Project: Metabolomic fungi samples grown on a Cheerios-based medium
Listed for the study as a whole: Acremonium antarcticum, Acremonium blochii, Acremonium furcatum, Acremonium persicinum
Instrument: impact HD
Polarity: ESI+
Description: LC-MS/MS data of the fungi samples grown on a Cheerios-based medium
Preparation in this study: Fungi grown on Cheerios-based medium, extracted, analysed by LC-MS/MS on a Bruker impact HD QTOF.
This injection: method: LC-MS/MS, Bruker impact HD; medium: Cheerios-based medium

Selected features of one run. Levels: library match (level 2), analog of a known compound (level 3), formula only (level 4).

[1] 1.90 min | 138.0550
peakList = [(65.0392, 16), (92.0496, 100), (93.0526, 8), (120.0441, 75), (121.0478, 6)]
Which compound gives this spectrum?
Neutral formula C7H7NO2 ([M+H]+); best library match 2-Aminobenzoic acid, SMILES Nc1ccccc1C(=O)O. Ambiguous: 2-Pyridylacetic acid (O=C(O)Cc1ccccn1) fits too. Compound class: Benzene and substituted derivatives.
Fragment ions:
m/z 65.0392 C5H5+ (loss of C2H3NO2)
m/z 92.0496 C6H6N+ (loss of CH2O2)
m/z 120.0441 C7H6NO+ (loss of H2O)

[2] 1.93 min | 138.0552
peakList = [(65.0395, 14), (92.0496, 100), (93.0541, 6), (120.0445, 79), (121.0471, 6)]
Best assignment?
Putatively 2-Aminobenzoic acid (C7H7NO2, [M+H]+): Nc1ccccc1C(=O)O Could also be 2-Pyridylacetic acid (O=C(O)Cc1ccccn1). Compound class: Benzenoids > Benzene and substituted derivatives.
Fragment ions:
m/z 65.0395 C5H5+ (loss of C2H3NO2)
m/z 92.0496 C6H6N+ (loss of CH2O2)
m/z 120.0445 C7H6NO+ (loss of H2O)

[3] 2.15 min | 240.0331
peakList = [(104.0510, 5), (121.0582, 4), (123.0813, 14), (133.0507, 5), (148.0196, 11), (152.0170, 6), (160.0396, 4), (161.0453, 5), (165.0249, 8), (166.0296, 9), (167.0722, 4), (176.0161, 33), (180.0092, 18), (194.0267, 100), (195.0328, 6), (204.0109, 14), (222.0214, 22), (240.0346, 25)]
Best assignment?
Ion C10H10NO4S+, likely [M+H]+ of C10H9NO4S; structure open.
Possible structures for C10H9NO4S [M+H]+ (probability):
3-(1,3-benzothiazol-2-yl)-2,3-dihydroxypropanoic acid, O=C(O)C(O)C(O)c1nc2ccccc2s1: 0.07
2-hydroxy-2-(3-oxo-4H-1,4-benzothiazin-2-yl)acetic acid, O=C(O)C(O)C1Sc2ccccc2NC1=O: 0.04
none of these: 0.89
Fragment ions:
m/z 152.0170 C7H6NOS+ (loss of C3H4O3)
m/z 160.0396 C9H6NO2+ (loss of CH4O2S)
m/z 176.0161 C9H6NOS+ (loss of CH2O2 + H2O)
m/z 194.0267 C9H8NO2S+ (loss of CH2O2)
m/z 204.0109 C10H6NO2S+ (loss of 2 H2O)
m/z 222.0214 C10H8NO3S+ (loss of H2O)
m/z 240.0346 C10H10NO4S+ precursor

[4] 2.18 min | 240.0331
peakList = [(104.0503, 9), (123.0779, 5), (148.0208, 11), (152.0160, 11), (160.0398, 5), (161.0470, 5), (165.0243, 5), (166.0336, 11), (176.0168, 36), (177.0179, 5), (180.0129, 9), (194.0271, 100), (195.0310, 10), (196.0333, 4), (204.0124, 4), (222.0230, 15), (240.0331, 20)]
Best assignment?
Ion C10H10NO4S+, likely [M+H]+ of C10H9NO4S; structure open.
Possible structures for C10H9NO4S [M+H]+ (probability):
3-(1,3-benzothiazol-2-yl)-2,3-dihydroxypropanoic acid, O=C(O)C(O)C(O)c1nc2ccccc2s1: 0.07
2-hydroxy-2-(3-oxo-4H-1,4-benzothiazin-2-yl)acetic acid, O=C(O)C(O)C1Sc2ccccc2NC1=O: 0.04
none of these: 0.89
Fragment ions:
m/z 104.0503 C7H6N+ (loss of C3H4O4S)
m/z 148.0208 C8H6NS+ (loss of C2H4O4)
m/z 152.0160 C7H6NOS+ (loss of C3H4O3)
m/z 160.0398 C9H6NO2+ (loss of CH4O2S)
m/z 176.0168 C9H6NOS+ (loss of CH2O2 + H2O)
m/z 194.0271 C9H8NO2S+ (loss of CH2O2)
m/z 204.0124 C10H6NO2S+ (loss of 2 H2O)
m/z 222.0230 C10H8NO3S+ (loss of H2O)
m/z 240.0331 C10H10NO4S+ precursor

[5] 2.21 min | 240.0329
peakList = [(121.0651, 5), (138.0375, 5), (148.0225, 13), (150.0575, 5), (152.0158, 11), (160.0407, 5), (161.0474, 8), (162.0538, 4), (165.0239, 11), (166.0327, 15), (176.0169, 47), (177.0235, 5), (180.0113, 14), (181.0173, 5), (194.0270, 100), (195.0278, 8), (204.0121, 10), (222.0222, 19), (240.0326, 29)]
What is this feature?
Ion C10H10NO4S+, likely [M+H]+ of C10H9NO4S; structure open.
Possible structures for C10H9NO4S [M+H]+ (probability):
3-(1,3-benzothiazol-2-yl)-2,3-dihydroxypropanoic acid, O=C(O)C(O)C(O)c1nc2ccccc2s1: 0.07
2-hydroxy-2-(3-oxo-4H-1,4-benzothiazin-2-yl)acetic acid, O=C(O)C(O)C1Sc2ccccc2NC1=O: 0.04
none of these: 0.89
Fragment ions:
m/z 121.0651 C8H9O+ (loss of C2HNO3S)
m/z 138.0375 C7H8NS+ (loss of C3H2O4)
m/z 148.0225 C8H6NS+ (loss of C2H4O4)
m/z 152.0158 C7H6NOS+ (loss of C3H4O3)
m/z 165.0239 C8H7NOS+•
m/z 166.0327 C8H8NOS+ (loss of C2H2O3)
m/z 176.0169 C9H6NOS+ (loss of CH2O2 + H2O)
m/z 180.0113 C8H6NO2S+ (loss of C2H4O2)
m/z 194.0270 C9H8NO2S+ (loss of CH2O2)
m/z 204.0121 C10H6NO2S+ (loss of 2 H2O)
m/z 222.0222 C10H8NO3S+ (loss of H2O)
m/z 240.0326 C10H10NO4S+ precursor

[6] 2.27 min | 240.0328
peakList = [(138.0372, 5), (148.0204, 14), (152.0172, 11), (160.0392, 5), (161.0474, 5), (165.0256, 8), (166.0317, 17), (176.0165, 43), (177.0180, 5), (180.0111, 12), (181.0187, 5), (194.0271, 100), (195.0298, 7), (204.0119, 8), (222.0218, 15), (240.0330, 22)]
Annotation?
Ion C10H10NO4S+, likely [M+H]+ of C10H9NO4S; structure open.
Possible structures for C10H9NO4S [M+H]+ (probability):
3-(1,3-benzothiazol-2-yl)-2,3-dihydroxypropanoic acid, O=C(O)C(O)C(O)c1nc2ccccc2s1: 0.07
2-hydroxy-2-(3-oxo-4H-1,4-benzothiazin-2-yl)acetic acid, O=C(O)C(O)C1Sc2ccccc2NC1=O: 0.04
none of these: 0.89
Fragment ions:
m/z 138.0372 C7H8NS+ (loss of C3H2O4)
m/z 152.0172 C7H6NOS+ (loss of C3H4O3)
m/z 160.0392 C9H6NO2+ (loss of CH4O2S)
m/z 166.0317 C8H8NOS+ (loss of C2H2O3)
m/z 176.0165 C9H6NOS+ (loss of CH2O2 + H2O)
m/z 180.0111 C8H6NO2S+ (loss of C2H4O2)
m/z 194.0271 C9H8NO2S+ (loss of CH2O2)
m/z 204.0119 C10H6NO2S+ (loss of 2 H2O)
m/z 222.0218 C10H8NO3S+ (loss of H2O)
m/z 240.0330 C10H10NO4S+ precursor

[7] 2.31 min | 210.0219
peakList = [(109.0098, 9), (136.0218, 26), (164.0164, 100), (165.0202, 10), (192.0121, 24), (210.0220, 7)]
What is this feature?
Ion C9H8NO3S+, likely [M+H]+ of C9H7NO3S; structure open.
Possible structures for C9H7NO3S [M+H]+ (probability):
2-(2-oxo-1,3-benzothiazol-3-yl)acetic acid, O=C(O)Cn1c(=O)sc2ccccc21: 0.17
2-(2-thiophen-2-yl-1,3-oxazol-4-yl)acetic acid, O=C(O)Cc1coc(-c2cccs2)n1: 0.09
none of these: 0.74
Fragment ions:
m/z 109.0098 C6H5S+ (loss of C3H3NO3)
m/z 136.0218 C7H6NS+ (loss of C2H2O3)
m/z 164.0164 C8H6NOS+ (loss of CH2O2)
m/z 192.0121 C9H6NO2S+ (loss of H2O)
m/z 210.0220 C9H8NO3S+ precursor

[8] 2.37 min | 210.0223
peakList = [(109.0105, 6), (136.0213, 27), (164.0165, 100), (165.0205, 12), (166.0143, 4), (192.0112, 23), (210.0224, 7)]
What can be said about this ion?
Ion C9H8NO3S+, likely [M+H]+ of C9H7NO3S; structure open.
Possible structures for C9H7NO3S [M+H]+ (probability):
2-(2-oxo-1,3-benzothiazol-3-yl)acetic acid, O=C(O)Cn1c(=O)sc2ccccc21: 0.17
2-(2-thiophen-2-yl-1,3-oxazol-4-yl)acetic acid, O=C(O)Cc1coc(-c2cccs2)n1: 0.09
none of these: 0.74
Fragment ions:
m/z 109.0105 C6H5S+ (loss of C3H3NO3)
m/z 136.0213 C7H6NS+ (loss of C2H2O3)
m/z 164.0165 C8H6NOS+ (loss of CH2O2)
m/z 192.0112 C9H6NO2S+ (loss of H2O)
m/z 210.0224 C9H8NO3S+ precursor

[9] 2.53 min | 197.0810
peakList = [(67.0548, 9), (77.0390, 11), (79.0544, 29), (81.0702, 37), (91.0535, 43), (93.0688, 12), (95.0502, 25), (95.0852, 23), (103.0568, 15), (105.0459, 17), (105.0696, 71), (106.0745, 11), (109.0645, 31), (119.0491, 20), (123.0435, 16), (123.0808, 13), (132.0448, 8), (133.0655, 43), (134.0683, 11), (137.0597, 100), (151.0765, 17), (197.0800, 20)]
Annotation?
Ion C10H13O4+, likely [M+H]+ of C10H12O4; structure open.
Possible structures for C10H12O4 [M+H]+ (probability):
4-(2-methyl-6-oxopyran-3-yl)butanoic acid, Cc1oc(=O)ccc1CCCC(=O)O: 0.07
5-methyl-5-[(E)-(2-oxooxolan-3-ylidene)methyl]oxolan-2-one, CC1(C=C2CCOC2=O)CCC(=O)O1: 0.04
none of these: 0.89
Fragment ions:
m/z 67.0548 C5H7+ (loss of C5H6O4)
m/z 77.0390 C6H5+ (loss of C4H8O4)
m/z 79.0544 C6H7+ (loss of C4H6O4)
m/z 81.0702 C6H9+ (loss of C4H4O4)
m/z 91.0535 C7H7+ (loss of C3H6O4)
m/z 95.0502 C6H7O+ (loss of C4H6O3)
m/z 95.0852 C7H11+ (loss of C3H2O4)
m/z 105.0696 C8H9+ (loss of C2H4O4)
m/z 109.0645 C7H9O+ (loss of C3H4O3)
m/z 119.0491 C8H7O+ (loss of C2H6O3)
m/z 133.0655 C9H9O+ (loss of CH2O2 + H2O)
m/z 137.0597 C8H9O2+ (loss of C2H4O2)
m/z 197.0800 C10H13O4+ precursor

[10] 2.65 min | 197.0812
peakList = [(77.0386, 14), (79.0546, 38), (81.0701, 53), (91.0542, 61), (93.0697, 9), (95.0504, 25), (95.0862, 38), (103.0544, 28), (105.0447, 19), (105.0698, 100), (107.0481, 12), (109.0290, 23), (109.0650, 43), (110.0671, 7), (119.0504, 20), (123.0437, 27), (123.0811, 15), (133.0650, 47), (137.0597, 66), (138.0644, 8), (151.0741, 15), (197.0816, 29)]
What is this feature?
Ion C10H13O4+, likely [M+H]+ of C10H12O4; structure open.
Possible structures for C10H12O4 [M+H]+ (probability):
4-(2-methyl-6-oxopyran-3-yl)butanoic acid, Cc1oc(=O)ccc1CCCC(=O)O: 0.07
5-methyl-5-[(E)-(2-oxooxolan-3-ylidene)methyl]oxolan-2-one, CC1(C=C2CCOC2=O)CCC(=O)O1: 0.04
none of these: 0.89
Fragment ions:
m/z 77.0386 C6H5+ (loss of C4H8O4)
m/z 79.0546 C6H7+ (loss of C4H6O4)
m/z 81.0701 C6H9+ (loss of C4H4O4)
m/z 91.0542 C7H7+ (loss of C3H6O4)
m/z 93.0697 C7H9+ (loss of C3H4O4)
m/z 95.0862 C7H11+ (loss of C3H2O4)
m/z 103.0544 C8H7+ (loss of C2H6O4)
m/z 105.0698 C8H9+ (loss of C2H4O4)
m/z 109.0290 C6H5O2+ (loss of C4H8O2)
m/z 109.0650 C7H9O+ (loss of C3H4O3)
m/z 133.0650 C9H9O+ (loss of CH2O2 + H2O)
m/z 137.0597 C8H9O2+ (loss of C2H4O2)
m/z 197.0816 C10H13O4+ precursor

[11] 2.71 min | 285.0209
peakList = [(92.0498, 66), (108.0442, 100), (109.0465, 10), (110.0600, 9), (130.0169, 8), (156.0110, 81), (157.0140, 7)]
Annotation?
[M+H]+ of Sulfachloropyridazine (C10H9ClN4O2S); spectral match. Nc1ccc(S(=O)(=O)Nc2ccc(Cl)nn2)cc1.
Fragment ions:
m/z 92.0498 C6H6N+ from *c1ccc(N)cc1
m/z 108.0442 C6H6NO+ (loss of C4H4ClN3OS)
m/z 110.0600 C6H8NO+ (loss of C4H2ClN3OS)
m/z 130.0169 C4H5ClN3+ from *Nc1ccc(Cl)nn1
m/z 156.0110 C6H6NO2S+ from *S(=O)(=O)c1ccc(N)cc1

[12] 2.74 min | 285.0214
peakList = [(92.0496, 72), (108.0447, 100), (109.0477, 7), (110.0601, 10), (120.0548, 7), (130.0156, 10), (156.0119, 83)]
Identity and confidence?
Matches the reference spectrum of Sulfachloropyridazine. Formula C10H9ClN4O2S, ion [M+H]+, structure c1(N)ccc(S(=O)(=O)Nc2ccc(Cl)nn2)cc1. (Benzene and substituted derivatives).
Fragment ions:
m/z 92.0496 C6H6N+ from *c1ccc(N)cc1
m/z 108.0447 C6H6NO+ (loss of C4H4ClN3OS)
m/z 110.0601 C6H8NO+ (loss of C4H2ClN3OS)
m/z 120.0548 C6H6N3+ (loss of C4H4ClNO2S)
m/z 156.0119 C6H6NO2S+ from *S(=O)(=O)c1ccc(N)cc1

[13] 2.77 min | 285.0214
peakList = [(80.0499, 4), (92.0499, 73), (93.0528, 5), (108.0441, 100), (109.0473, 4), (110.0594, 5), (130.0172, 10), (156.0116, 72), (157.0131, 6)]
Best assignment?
Level 2: Sulfachloropyridazine | C10H9ClN4O2S | [M+H]+ | Nc1ccc(S(=O)(=O)Nc2ccc(Cl)nn2)cc1.
Fragment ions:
m/z 80.0499 C5H6N+
m/z 92.0499 C6H6N+ from *c1ccc(N)cc1
m/z 108.0441 C6H6NO+ (loss of C4H4ClN3OS)
m/z 110.0594 C6H8NO+ (loss of C4H2ClN3OS)
m/z 130.0172 C4H5ClN3+ from *Nc1ccc(Cl)nn1
m/z 156.0116 C6H6NO2S+ from *S(=O)(=O)c1ccc(N)cc1

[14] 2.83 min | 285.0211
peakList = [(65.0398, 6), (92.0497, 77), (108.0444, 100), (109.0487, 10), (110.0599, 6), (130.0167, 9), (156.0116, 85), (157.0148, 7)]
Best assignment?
Putatively Sulfachloropyridazine (C10H9ClN4O2S, [M+H]+): c1cc(N)ccc1S(=O)(=O)Nc1ccc(Cl)nn1.
Fragment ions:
m/z 92.0497 C6H6N+ from *c1ccc(N)cc1
m/z 108.0444 C6H6NO+ (loss of C4H4ClN3OS)
m/z 110.0599 C6H8NO+ (loss of C4H2ClN3OS)
m/z 130.0167 C4H5ClN3+ from *Nc1ccc(Cl)nn1
m/z 156.0116 C6H6NO2S+ from *S(=O)(=O)c1ccc(N)cc1

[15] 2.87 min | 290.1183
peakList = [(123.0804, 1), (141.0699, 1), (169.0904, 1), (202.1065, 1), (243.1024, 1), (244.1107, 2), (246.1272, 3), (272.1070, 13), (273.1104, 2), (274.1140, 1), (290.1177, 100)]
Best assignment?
Ion C19H16NO2+, likely [M+H]+ of C19H15NO2; structure open.
Fragment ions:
m/z 141.0699 C11H9+ (loss of C8H7NO2)
m/z 246.1272 C18H16N+ (loss of CO2)
m/z 272.1070 C19H14NO+ (loss of H2O)
m/z 290.1177 C19H16NO2+ precursor

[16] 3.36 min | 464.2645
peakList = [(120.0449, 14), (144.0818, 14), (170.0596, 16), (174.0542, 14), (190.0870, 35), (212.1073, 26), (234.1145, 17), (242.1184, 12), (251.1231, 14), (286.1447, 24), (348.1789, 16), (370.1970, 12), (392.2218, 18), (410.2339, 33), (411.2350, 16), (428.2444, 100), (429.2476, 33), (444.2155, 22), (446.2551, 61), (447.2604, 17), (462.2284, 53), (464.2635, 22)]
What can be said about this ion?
Ion formula C25H38NO7+; adduct and structure open.
Fragment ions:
m/z 120.0449 C7H6NO+
m/z 144.0818 C10H10N+
m/z 170.0596 C11H8NO+
m/z 174.0542 C10H8NO2+
m/z 190.0870 C11H12NO2+
m/z 212.1073 C14H14NO+
m/z 242.1184 C15H16NO2+
m/z 286.1447 C17H20NO3+ (loss of C8H18O4)
m/z 392.2218 C25H30NO3+ (loss of H8O4)
m/z 410.2339 C25H32NO4+ (loss of 3 H2O)
m/z 428.2444 C25H34NO5+ (loss of 2 H2O)
m/z 446.2551 C25H36NO6+ (loss of H2O)
m/z 464.2635 C25H38NO7+ precursor

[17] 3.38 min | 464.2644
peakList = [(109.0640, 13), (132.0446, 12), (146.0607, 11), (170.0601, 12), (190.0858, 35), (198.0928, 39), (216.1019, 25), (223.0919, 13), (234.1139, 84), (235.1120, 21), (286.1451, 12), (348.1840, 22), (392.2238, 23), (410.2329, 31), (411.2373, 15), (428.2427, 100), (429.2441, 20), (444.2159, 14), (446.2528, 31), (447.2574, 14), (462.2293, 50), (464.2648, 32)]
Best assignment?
Ion formula C25H38NO7+; adduct and structure open.
Fragment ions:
m/z 109.0640 C7H9O+
m/z 132.0446 C8H6NO+
m/z 146.0607 C9H8NO+
m/z 170.0601 C11H8NO+
m/z 190.0858 C11H12NO2+
m/z 216.1019 C13H14NO2+
m/z 235.1120 C17H15O+
m/z 286.1451 C17H20NO3+ (loss of C8H18O4)
m/z 392.2238 C25H30NO3+ (loss of H8O4)
m/z 410.2329 C25H32NO4+ (loss of 3 H2O)
m/z 428.2427 C25H34NO5+ (loss of 2 H2O)
m/z 446.2528 C25H36NO6+ (loss of H2O)
m/z 464.2648 C25H38NO7+ precursor

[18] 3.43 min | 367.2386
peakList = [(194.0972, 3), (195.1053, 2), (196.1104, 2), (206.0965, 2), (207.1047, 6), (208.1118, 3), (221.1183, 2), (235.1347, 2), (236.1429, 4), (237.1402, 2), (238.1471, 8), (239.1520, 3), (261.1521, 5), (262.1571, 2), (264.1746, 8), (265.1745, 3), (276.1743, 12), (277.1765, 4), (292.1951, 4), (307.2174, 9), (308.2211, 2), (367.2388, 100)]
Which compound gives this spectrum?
C23H30N2O2, seen as [M+H]+. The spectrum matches Fumigaclavine C, C=CC(C)(C)c1[nH]c2cccc3c2c1CC1C3C(OC(C)=O)C(C)CN1C (MSI level 2). Class: Alkaloids and derivatives / Ergoline and derivatives.
Fragment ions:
m/z 194.0972 C14H12N+ (loss of C9H19NO2)
m/z 195.1053 C14H13N+•
m/z 206.0965 C15H12N+ (loss of C8H19NO2)
m/z 207.1047 C15H13N+•
m/z 208.1118 C15H14N+ (loss of C8H17NO2)
m/z 235.1347 C17H17N+•
m/z 236.1429 C17H18N+ (loss of C6H13NO2)
m/z 238.1471 C16H18N2+•
m/z 261.1521 C19H19N+•
m/z 264.1746 C19H22N+ (loss of C4H9NO2)
m/z 276.1743 C20H22N+ (loss of C3H9NO2)
m/z 307.2174 C21H27N2+ from *C1C(C)CN(C)C2Cc3c(C(C)(C)C=C)[nH]c4cccc(c34)C12
m/z 367.2388 C23H31N2O2+ precursor

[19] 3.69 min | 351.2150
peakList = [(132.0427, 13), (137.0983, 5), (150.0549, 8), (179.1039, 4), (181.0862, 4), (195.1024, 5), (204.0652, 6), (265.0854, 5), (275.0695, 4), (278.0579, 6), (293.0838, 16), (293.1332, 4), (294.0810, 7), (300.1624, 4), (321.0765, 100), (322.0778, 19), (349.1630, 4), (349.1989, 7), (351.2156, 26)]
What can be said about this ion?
No annotation.

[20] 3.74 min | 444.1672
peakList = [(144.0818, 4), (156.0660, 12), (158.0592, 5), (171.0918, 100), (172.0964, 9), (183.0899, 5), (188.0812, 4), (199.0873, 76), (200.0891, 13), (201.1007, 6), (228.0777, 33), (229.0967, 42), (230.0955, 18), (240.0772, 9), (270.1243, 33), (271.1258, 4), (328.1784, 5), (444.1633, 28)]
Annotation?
Tentative: BRD-K35234321-001-01-9 (C24H21N5O4, [M+H]+), CC1C(=O)N2c3ccccc3C3(O)CC4C(=O)NC(C)(c5nc6ccccc6c(=O)n54)N1C23, or a close isomer. Belongs to Organoheterocyclic compounds / Diazanaphthalenes.
Fragment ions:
m/z 144.0818 C10H10N+
m/z 156.0660 C7H10NO3+
m/z 171.0918 C11H11N2+
m/z 188.0812 C10H10N3O+
m/z 199.0873 C12H11N2O+
m/z 228.0777 C12H10N3O2+
m/z 240.0772 C13H10N3O2+
m/z 444.1633 C24H22N5O4+ precursor

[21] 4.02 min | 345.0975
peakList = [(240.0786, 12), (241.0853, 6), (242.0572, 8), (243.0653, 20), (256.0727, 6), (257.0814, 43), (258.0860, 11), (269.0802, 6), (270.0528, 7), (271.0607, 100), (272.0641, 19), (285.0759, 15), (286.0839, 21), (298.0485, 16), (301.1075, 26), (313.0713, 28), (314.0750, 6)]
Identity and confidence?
Trypacidin, C18H16O7, [M+H]+, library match (level 2). SMILES COC(=O)C1=CC(=O)C=C(OC)C12Oc1cc(C)cc(OC)c1C2=O.
Fragment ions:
m/z 240.0786 C15H12O3+•
m/z 241.0853 C15H13O3+ (loss of C3H4O4)
m/z 243.0653 C14H11O4+ (loss of C4H6O3)
m/z 257.0814 C15H13O4+ (loss of C3H4O3)
m/z 269.0802 C16H13O4+ (loss of C2H4O3)
m/z 271.0607 C15H11O5+ (loss of C3H6O2)
m/z 285.0759 C16H13O5+ from *C1=CC(=O)C=C(OC)C12Oc1cc(C)cc(OC)c1C2=O
m/z 286.0839 C16H14O5+•
m/z 298.0485 C16H10O6+•
m/z 301.1075 C17H17O5+ (loss of CO2)
m/z 313.0713 C17H13O6+ (loss of CH4O)

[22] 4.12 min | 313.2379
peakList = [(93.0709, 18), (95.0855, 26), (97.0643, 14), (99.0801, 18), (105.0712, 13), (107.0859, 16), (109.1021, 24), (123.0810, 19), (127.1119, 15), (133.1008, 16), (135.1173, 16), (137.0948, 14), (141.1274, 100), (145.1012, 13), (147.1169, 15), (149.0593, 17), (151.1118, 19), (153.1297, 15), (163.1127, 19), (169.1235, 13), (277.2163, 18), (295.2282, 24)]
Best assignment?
Ion formula C18H33O4+; adduct and structure open.
Fragment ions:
m/z 93.0709 C7H9+
m/z 95.0855 C7H11+
m/z 97.0643 C6H9O+
m/z 99.0801 C6H11O+
m/z 107.0859 C8H11+
m/z 109.1021 C8H13+
m/z 127.1119 C8H15O+ (loss of C10H18O3)
m/z 133.1008 C10H13+ (loss of C8H20O4)
m/z 135.1173 C10H15+ (loss of C8H18O4)
m/z 141.1274 C9H17O+ (loss of C9H16O3)
m/z 145.1012 C11H13+ (loss of C7H20O4)
m/z 147.1169 C11H15+ (loss of C7H18O4)
m/z 149.0593 C9H9O2+ (loss of C9H24O2)
m/z 151.1118 C10H15O+ (loss of C8H18O3)
m/z 163.1127 C11H15O+ (loss of C7H18O3)
m/z 277.2163 C18H29O2+ (loss of 2 H2O)
m/z 295.2282 C18H31O3+ (loss of H2O)

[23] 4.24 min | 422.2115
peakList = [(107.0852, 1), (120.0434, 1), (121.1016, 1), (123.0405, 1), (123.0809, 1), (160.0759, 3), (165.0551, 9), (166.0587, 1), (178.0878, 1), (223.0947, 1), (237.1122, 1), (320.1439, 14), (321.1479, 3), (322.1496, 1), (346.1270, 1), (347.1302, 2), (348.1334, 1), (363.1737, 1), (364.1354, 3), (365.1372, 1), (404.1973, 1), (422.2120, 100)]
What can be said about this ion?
Unknown.

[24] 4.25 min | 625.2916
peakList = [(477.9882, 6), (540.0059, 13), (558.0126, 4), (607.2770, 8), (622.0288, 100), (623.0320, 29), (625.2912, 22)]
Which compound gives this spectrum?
Not annotated.

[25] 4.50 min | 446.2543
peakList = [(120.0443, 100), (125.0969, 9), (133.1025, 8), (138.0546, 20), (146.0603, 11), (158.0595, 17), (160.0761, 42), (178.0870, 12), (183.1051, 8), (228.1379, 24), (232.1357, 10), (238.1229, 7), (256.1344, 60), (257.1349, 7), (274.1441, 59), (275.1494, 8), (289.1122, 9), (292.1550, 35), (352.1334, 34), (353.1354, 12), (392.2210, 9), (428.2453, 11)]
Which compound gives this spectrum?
Best ion formula, uncertain: C25H36NO6+.
Possible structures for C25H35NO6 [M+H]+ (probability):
CC=C(C)C1C=CC2CC(C)CC(C)C2C1C(O)=C1C(=O)NC(CC(C)(O)C(=O)O)C1=O: 0.10
none of these: 0.90
Fragment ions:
m/z 120.0443 C7H6NO+
m/z 125.0969 C8H13O+
m/z 138.0546 C7H8NO2+
m/z 146.0603 C9H8NO+
m/z 158.0595 C10H8NO+
m/z 160.0761 C10H10NO+
m/z 178.0870 C10H12NO2+
m/z 228.1379 C15H18NO+
m/z 238.1229 C16H16NO+
m/z 256.1344 C16H18NO2+ (loss of C9H18O4)
m/z 274.1441 C16H20NO3+ (loss of C9H16O3)
m/z 292.1550 C16H22NO4+ (loss of C9H14O2)
m/z 392.2210 C25H30NO3+ (loss of 3 H2O)
m/z 428.2453 C25H34NO5+ (loss of H2O)
